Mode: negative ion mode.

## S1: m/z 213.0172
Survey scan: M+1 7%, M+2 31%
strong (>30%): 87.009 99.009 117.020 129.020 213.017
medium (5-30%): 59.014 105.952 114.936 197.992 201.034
Peaks explained: 129.020 C5H5O4-, 117.020 C4H5O4-, 99.009 C4H3O3-, 87.009 C3H3O3-, 59.014 C2H3O2-. The ion is C6H10ClO6-. Confidence 0.95. Observed at 3.3 min. CE 77.
Ranked candidates: Glucosone, O=CC(=O)C(O)C(O)C(O)CO as [M+Cl]-: 17%; 6-chloro-2,3,4,5,6-pentahydroxyhexanal, O=CC(O)C(O)C(O)C(O)C(O)Cl as [M-H]-: 14%; 2-hydroxy-2-[(1R,2R)-1,2,3-trihydroxypropyl]propanedial, O=CC(O)(C=O)C(O)C(O)CO as [M+Cl]-: 10%; 5-chloro-2,3,4,5,6-pentahydroxyhexanal, O=CC(O)C(O)C(O)C(O)(Cl)CO as [M-H]-: 8%; 4-chloro-2,3,4,5,6-pentahydroxyhexanal, O=CC(O)C(O)C(O)(Cl)C(O)CO as [M-H]-: 8%; none of these: 43%

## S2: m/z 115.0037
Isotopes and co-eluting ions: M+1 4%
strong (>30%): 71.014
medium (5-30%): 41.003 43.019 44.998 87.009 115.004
Fragments: 87.009 C3H3O3-, 71.014 C3H3O2-, 44.998 CHO2-, 41.003 C2HO-. The ion is C4H3O4-. Confidence 1.00. Observed at 3.5 min. CE 77.

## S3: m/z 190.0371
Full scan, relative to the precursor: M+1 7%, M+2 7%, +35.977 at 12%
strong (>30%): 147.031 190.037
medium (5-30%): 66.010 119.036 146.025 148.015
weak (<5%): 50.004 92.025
Fragments: 119.036 C5H3N4-, 92.025 C4H2N3-, 50.004 C3N-. Likely formula C7H5N5O2 ([M-H]-, ion C7H4N5O2-). Class: Pteridines and derivatives. Confidence 0.97. Observed at 3.6 min. CE 77.
Ranked candidates for C7H5N5O2 [M-H]-: 2-amino-4-oxo-1H-pteridine-6-carbaldehyde, Nc1nc(=O)c2nc(C=O)cnc2[nH]1: 35%; 7-amino-8H-pyrazino[2,3-e][1,3]diazepine-5,9-dione, Nc1nc(=O)c2nccnc2c(=O)[nH]1: 9%; ADG, NC(=O)C1=C2C(=O)N=C(N)N=C2N=C1: 4%; 2-amino-7-methylpteridine-4,6-dione, CC1=NC2=NC(N)=NC(=O)C2=NC1=O: 4%; none of these: 48%

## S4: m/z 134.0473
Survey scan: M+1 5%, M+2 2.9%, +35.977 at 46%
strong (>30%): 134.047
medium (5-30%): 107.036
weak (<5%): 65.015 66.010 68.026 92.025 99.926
Neutral losses: CHN (hydrogen cyanide) to 107.036. Neutral formula C5H5N5 ([M-H]-); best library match Adenine, SMILES Nc1ncnc2nc[nH]c12. Stereochemistry is not determined. Class: Organoheterocyclic compounds > Imidazopyrimidines. Observed at 3.6 min. CE 77.

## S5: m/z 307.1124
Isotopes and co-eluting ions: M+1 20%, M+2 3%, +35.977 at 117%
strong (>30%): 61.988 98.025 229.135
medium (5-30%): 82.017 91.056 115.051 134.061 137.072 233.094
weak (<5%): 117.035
Fragments: 233.094 C12H13N2O3-, 229.135 C14H17N2O-, 98.025 C4H4NO2-. The ion is C15H19N2O3S-. Class: Carboxylic acids and derivatives. Confidence 0.93. Observed at 3.3 min. CE 77.

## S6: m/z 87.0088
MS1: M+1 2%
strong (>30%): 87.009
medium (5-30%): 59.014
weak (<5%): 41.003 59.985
Assigned ions: 59.014 C2H3O2-, 41.003 C2HO-. The ion is C3H3O3-. Confidence 1.00. Observed at 3.7 min. CE 77.

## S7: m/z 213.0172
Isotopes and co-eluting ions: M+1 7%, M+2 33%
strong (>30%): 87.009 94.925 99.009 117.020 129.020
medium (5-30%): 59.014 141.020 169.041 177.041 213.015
Main product ions: 129.020 C5H5O4-, 117.020 C4H5O4-, 99.009 C4H3O3-, 87.009 C3H3O3-. The ion is C6H10ClO6-. Confidence 0.99. Observed at 3.3 min. CE 77.
Ranked candidates: 2-hydroxy-2-[(1R,2R)-1,2,3-trihydroxypropyl]propanedial, O=CC(O)(C=O)C(O)C(O)CO as [M+Cl]-: 7%; Glucosone, O=CC(=O)C(O)C(O)C(O)CO as [M+Cl]-: 7%; 2,3,4,5,6-pentahydroxyhexanoyl chloride, O=C(Cl)C(O)C(O)C(O)C(O)CO as [M-H]-: 4%; 4-chloro-2,3,4,5,6-pentahydroxyhexanal, O=CC(O)C(O)C(O)(Cl)C(O)CO as [M-H]-: 4%; none of these: 78%

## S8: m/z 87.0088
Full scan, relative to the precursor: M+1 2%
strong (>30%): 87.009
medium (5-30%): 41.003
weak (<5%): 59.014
Assigned ions: 59.014 C2H3O2-, 41.003 C2HO-. The ion is C3H3O3-. Confidence 1.00. Observed at 3.4 min. CE 77.

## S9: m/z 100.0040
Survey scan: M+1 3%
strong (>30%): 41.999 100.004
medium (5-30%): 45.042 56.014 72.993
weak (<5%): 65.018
Assigned ions: 72.993 C2HO3-, 56.014 C2H2NO-, 41.999 CNO-. Likely formula C3H3NO3 ([M-H]-, ion C3H2NO3-). Confidence 0.99. Observed at 3.5 min. CE 77.
Ranked candidates for C3H3NO3 [M-H]-: 4-hydroxy-2H-1,2-oxazol-5-one, O=c1o[nH]cc1O: 11%; 2,4-Oxazolidinedione, O=C1COC(=O)N1: 7%; 1,3-oxazolidine-2,5-dione, O=C1CNC(=O)O1: 5%; O=c1cc(O)[nH]o1 (in silico): 4%; none of these: 73%

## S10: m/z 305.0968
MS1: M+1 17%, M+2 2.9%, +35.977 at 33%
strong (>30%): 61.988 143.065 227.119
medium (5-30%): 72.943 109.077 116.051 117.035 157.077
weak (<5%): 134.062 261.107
Fragment formulas: 227.119 C14H15N2O-, 143.065 C6H11N2S-. The ion is C15H17N2O3S-. Confidence 0.95. Observed at 3.4 min. CE 77.

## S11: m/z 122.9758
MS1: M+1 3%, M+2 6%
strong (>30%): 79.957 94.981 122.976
Likely formula C2H4O4S ([M-H]-, ion C2H3O4S-). Class: Organic sulfonic acids and derivatives. Confidence 0.99. Observed at 3.6 min. CE 77.
Ranked candidates for C2H4O4S [M-H]-: Sulfoacetaldehyde, O=CCS(=O)(=O)O: 48%; oxirane-2-sulfonic acid, O=S(=O)(O)C1CO1: 4%; none of these: 48%

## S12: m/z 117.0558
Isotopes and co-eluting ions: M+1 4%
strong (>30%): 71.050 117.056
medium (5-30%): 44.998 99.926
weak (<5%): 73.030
Assigned ions: 71.050 C4H7O-, 44.998 CHO2-. The ion is C5H9O3-. Class: Fatty Acyls. Confidence 1.00. Observed at 3.4 min. CE 77.

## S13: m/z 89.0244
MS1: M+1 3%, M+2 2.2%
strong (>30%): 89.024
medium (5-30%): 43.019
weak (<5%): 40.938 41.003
Assigned ions: 43.019 C2H3O-, 41.003 C2HO-. The ion is C3H5O3-. Possibly formed in the source. Confidence 0.99. Observed at 3.4 min. CE 77.

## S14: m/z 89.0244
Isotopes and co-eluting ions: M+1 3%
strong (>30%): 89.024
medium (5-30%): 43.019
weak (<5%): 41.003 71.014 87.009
Peaks explained: 71.014 C3H3O2-, 43.019 C2H3O-, 41.003 C2HO-. The ion is C3H5O3-. Confidence 1.00. Observed at 3.6 min. CE 77.

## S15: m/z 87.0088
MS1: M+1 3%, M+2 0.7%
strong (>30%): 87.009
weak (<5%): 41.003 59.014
Fragment formulas: 59.014 C2H3O2-, 41.003 C2HO-. The ion is C3H3O3-. Confidence 1.00. Observed at 3.5 min. CE 77.

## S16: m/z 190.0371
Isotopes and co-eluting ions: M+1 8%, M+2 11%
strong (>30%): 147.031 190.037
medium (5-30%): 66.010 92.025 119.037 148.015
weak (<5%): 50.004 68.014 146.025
Assigned ions: 119.037 C5H3N4-, 92.025 C4H2N3-. Likely formula C7H5N5O2 ([M-H]-, ion C7H4N5O2-). Class: Pteridines and derivatives. Confidence 0.98. Observed at 3.6 min. CE 77.
Ranked candidates for C7H5N5O2 [M-H]-: 2-amino-4-oxo-1H-pteridine-6-carbaldehyde, Nc1nc(=O)c2nc(C=O)cnc2[nH]1: 35%; 7-amino-8H-pyrazino[2,3-e][1,3]diazepine-5,9-dione, Nc1nc(=O)c2nccnc2c(=O)[nH]1: 9%; ADG, NC(=O)C1=C2C(=O)N=C(N)N=C2N=C1: 4%; 2-amino-7-methylpteridine-4,6-dione, CC1=NC2=NC(N)=NC(=O)C2=NC1=O: 4%; none of these: 48%

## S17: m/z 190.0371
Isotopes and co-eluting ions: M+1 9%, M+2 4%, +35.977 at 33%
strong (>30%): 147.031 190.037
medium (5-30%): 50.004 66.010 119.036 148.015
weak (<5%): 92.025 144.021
Assigned ions: 119.036 C5H3N4-, 50.004 C3N-. Likely formula C7H5N5O2 ([M-H]-, ion C7H4N5O2-). Class: Pteridines and derivatives. Confidence 0.98. Observed at 3.4 min. CE 77.
Ranked candidates for C7H5N5O2 [M-H]-: 2-amino-4-oxo-1H-pteridine-6-carbaldehyde, Nc1nc(=O)c2nc(C=O)cnc2[nH]1: 35%; 7-amino-8H-pyrazino[2,3-e][1,3]diazepine-5,9-dione, Nc1nc(=O)c2nccnc2c(=O)[nH]1: 9%; ADG, NC(=O)C1=C2C(=O)N=C(N)N=C2N=C1: 4%; 2-amino-7-methylpteridine-4,6-dione, CC1=NC2=NC(N)=NC(=O)C2=NC1=O: 4%; none of these: 48%

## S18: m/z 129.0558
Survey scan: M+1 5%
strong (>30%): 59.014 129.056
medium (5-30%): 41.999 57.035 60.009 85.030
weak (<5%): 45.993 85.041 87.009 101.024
Fragment formulas: 85.030 C4H5O2-, 59.014 C2H3O2-, 57.035 C3H5O-. The ion is C6H9O3-. Confidence 1.00. Observed at 3.7 min. CE 77.

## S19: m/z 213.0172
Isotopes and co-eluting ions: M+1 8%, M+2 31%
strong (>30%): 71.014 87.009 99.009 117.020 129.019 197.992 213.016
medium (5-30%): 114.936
Assigned ions: 129.019 C5H5O4-, 87.009 C3H3O3-. The ion is C6H10ClO6-. Confidence 1.00. Observed at 3.4 min. CE 77.
Ranked candidates: 2-hydroxy-2-[(1R,2R)-1,2,3-trihydroxypropyl]propanedial, O=CC(O)(C=O)C(O)C(O)CO as [M+Cl]-: 13%; Glucosone, O=CC(=O)C(O)C(O)C(O)CO as [M+Cl]-: 6%; 2,3,4-trihydroxy-5-(hydroxymethyl)oxolane-2-carbaldehyde, O=CC1(O)OC(CO)C(O)C1O as [M+Cl]-: 4%; 4-chloro-2,3,4,5,6-pentahydroxyhexanal, O=CC(O)C(O)C(O)(Cl)C(O)CO as [M-H]-: 4%; none of these: 73%

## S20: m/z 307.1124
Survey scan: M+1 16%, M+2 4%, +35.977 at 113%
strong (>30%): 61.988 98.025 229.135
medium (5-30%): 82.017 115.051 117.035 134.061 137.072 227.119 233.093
Assigned ions: 233.093 C12H13N2O3-, 229.135 C14H17N2O-, 137.072 C7H9N2O-, 98.025 C4H4NO2-. The ion is C15H19N2O3S-. Class: Carboxylic acids and derivatives. Confidence 0.93. Observed at 3.3 min. CE 77.

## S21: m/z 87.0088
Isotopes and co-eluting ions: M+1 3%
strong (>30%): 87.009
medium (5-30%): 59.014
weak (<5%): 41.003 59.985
Fragment formulas: 59.014 C2H3O2-, 41.003 C2HO-. The ion is C3H3O3-. Confidence 1.00. Observed at 3.3 min. CE 77.

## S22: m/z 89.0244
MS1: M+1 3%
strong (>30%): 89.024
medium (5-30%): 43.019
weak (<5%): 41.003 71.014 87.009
Assigned ions: 71.014 C3H3O2-, 43.019 C2H3O-, 41.003 C2HO-. The ion is C3H5O3-. Confidence 1.00. Observed at 3.7 min. CE 77.

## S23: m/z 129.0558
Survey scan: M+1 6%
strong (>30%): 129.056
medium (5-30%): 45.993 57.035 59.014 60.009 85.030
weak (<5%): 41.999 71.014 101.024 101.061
Fragments: 101.061 C5H9O2-, 101.024 C4H5O3-, 85.030 C4H5O2-, 71.014 C3H3O2-, 59.014 C2H3O2-, 57.035 C3H5O-. The ion is C6H9O3-. Confidence 1.00. Observed at 3.6 min. CE 77.

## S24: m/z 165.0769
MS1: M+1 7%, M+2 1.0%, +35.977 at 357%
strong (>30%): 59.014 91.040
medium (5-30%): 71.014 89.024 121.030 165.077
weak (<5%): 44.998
Assigned ions: 91.040 C3H7O3-, 89.024 C3H5O3-, 71.014 C3H3O2-, 59.014 C2H3O2-. The ion is C6H13O5-. Confidence 1.00. Observed at 3.5 min. CE 77.

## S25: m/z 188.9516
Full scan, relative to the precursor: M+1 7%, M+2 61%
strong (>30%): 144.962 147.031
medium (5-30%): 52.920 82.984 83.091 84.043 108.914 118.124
Likely formula C7H4Cl2O2 ([M-H]-, ion C7H3Cl2O2-). Class: Benzene and substituted derivatives. Confidence 0.98. Observed at 3.5 min. CE 77.
Ranked candidates for C7H4Cl2O2 [M-H]-: 2,4-Dichlorobenzoic acid, O=C(O)c1ccc(Cl)cc1Cl: 49%; 3,4-dichlorobenzoic acid, O=C(O)c1ccc(Cl)c(Cl)c1: 11%; 2,5-dichlorobenzoic acid, O=C(O)c1cc(Cl)ccc1Cl: 9%; none of these: 31%

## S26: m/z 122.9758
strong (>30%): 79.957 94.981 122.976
Likely formula C2H4O4S ([M-H]-, ion C2H3O4S-). Class: Organic sulfonic acids and derivatives. Confidence 1.00. Observed at 3.4 min. CE 77.
Ranked candidates for C2H4O4S [M-H]-: Sulfoacetaldehyde, O=CCS(=O)(=O)O: 48%; oxirane-2-sulfonic acid, O=S(=O)(O)C1CO1: 4%; none of these: 48%

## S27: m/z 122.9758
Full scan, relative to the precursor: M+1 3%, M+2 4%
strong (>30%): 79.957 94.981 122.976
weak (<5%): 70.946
Likely formula C2H4O4S ([M-H]-, ion C2H3O4S-). Class: Organic sulfonic acids and derivatives. Confidence 1.00. Observed at 3.5 min. CE 77.
Ranked candidates for C2H4O4S [M-H]-: Sulfoacetaldehyde, O=CCS(=O)(=O)O: 48%; oxirane-2-sulfonic acid, O=S(=O)(O)C1CO1: 4%; none of these: 48%

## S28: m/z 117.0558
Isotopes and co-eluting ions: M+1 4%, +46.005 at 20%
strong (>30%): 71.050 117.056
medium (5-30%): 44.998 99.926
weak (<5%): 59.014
Fragments: 71.050 C4H7O-, 59.014 C2H3O2-, 44.998 CHO2-. The ion is C5H9O3-. Class: Fatty Acyls. Confidence 1.00. Observed at 3.3 min. CE 77.

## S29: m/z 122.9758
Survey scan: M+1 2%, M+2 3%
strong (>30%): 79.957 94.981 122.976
Likely formula C2H4O4S ([M-H]-, ion C2H3O4S-). Class: Organic sulfonic acids and derivatives. Confidence 1.00. Observed at 3.3 min. CE 77.
Ranked candidates for C2H4O4S [M-H]-: Sulfoacetaldehyde, O=CCS(=O)(=O)O: 48%; oxirane-2-sulfonic acid, O=S(=O)(O)C1CO1: 4%; none of these: 48%

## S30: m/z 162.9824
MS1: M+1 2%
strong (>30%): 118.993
[M-H]- of C3HF5O2: PFPrA, O=C(O)C(F)(F)C(F)(F)F. Class: Alkyl halides. Confidence 0.93. Observed at 3.5 min. CE 77.
Ranked candidates for C3HF5O2 [M-H]-: PFPrA, O=C(O)C(F)(F)C(F)(F)F: 93%; none of these: 7%

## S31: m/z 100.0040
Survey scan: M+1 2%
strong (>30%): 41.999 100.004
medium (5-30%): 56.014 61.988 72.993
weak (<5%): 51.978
Fragments: 72.993 C2HO3-, 56.014 C2H2NO-, 41.999 CNO-. The ion is C3H2NO3-. Confidence 1.00. Observed at 3.4 min. CE 77.

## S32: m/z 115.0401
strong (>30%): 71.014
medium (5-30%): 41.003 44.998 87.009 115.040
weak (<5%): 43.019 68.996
Peaks explained: 87.009 C3H3O3-, 71.014 C3H3O2-, 44.998 CHO2-, 43.019 C2H3O-, 41.003 C2HO-. Likely formula C5H8O3 ([M-H]-, ion C5H7O3-). Confidence 0.95. Observed at 3.6 min. CE 77.

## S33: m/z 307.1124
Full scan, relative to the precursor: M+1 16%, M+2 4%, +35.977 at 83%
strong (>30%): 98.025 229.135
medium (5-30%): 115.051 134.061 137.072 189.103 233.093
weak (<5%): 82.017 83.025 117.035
Fragments: 233.093 C12H13N2O3-, 229.135 C14H17N2O-, 115.051 C4H7N2O2-, 98.025 C4H4NO2-. The ion is C15H19N2O3S-. Class: Carboxylic acids and derivatives. Confidence 0.93. Observed at 3.6 min. CE 77.

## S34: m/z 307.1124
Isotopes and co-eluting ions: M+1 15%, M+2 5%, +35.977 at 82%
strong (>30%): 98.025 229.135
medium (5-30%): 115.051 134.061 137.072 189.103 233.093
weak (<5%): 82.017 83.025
Assigned ions: 233.093 C12H13N2O3-, 229.135 C14H17N2O-, 98.025 C4H4NO2-. The ion is C15H19N2O3S-. Class: Carboxylic acids and derivatives. Confidence 0.93. Observed at 3.5 min. CE 77.

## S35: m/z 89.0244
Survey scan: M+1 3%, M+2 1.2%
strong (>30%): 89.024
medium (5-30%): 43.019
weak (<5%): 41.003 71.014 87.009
Fragments: 71.014 C3H3O2-, 43.019 C2H3O-, 41.003 C2HO-. The ion is C3H5O3-. Possibly formed in the source. Confidence 1.00. Observed at 3.5 min. CE 77.

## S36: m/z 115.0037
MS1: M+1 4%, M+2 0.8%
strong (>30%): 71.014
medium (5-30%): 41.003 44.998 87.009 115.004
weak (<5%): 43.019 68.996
The ion is C4H3O4-. Confidence 1.00. Observed at 3.6 min. CE 77.

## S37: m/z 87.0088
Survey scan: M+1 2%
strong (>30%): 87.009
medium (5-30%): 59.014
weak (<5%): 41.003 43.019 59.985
The ion is C3H3O3-. Confidence 1.00. Observed at 3.6 min. CE 77.

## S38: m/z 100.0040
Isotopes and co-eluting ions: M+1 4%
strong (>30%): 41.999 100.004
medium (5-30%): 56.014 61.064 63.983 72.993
Fragment formulas: 72.993 C2HO3-, 41.999 CNO-. The ion is C3H2NO3-. Confidence 1.00. Observed at 3.6 min. CE 77.

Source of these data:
Organism or sample type: Mus musculus
Instrument: Thermo orbitrap exploris 240
Preparation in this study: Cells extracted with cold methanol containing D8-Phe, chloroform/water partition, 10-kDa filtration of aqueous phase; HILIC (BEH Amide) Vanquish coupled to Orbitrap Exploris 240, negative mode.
This injection: material: differentiated brown adipocytes; treatment: unlabeled BCAA; genotype: control (empty vector); chromatography: HILIC; ACQUITY UPLC BEH Amide (100 × 2.1mm, 1.7um)
Project: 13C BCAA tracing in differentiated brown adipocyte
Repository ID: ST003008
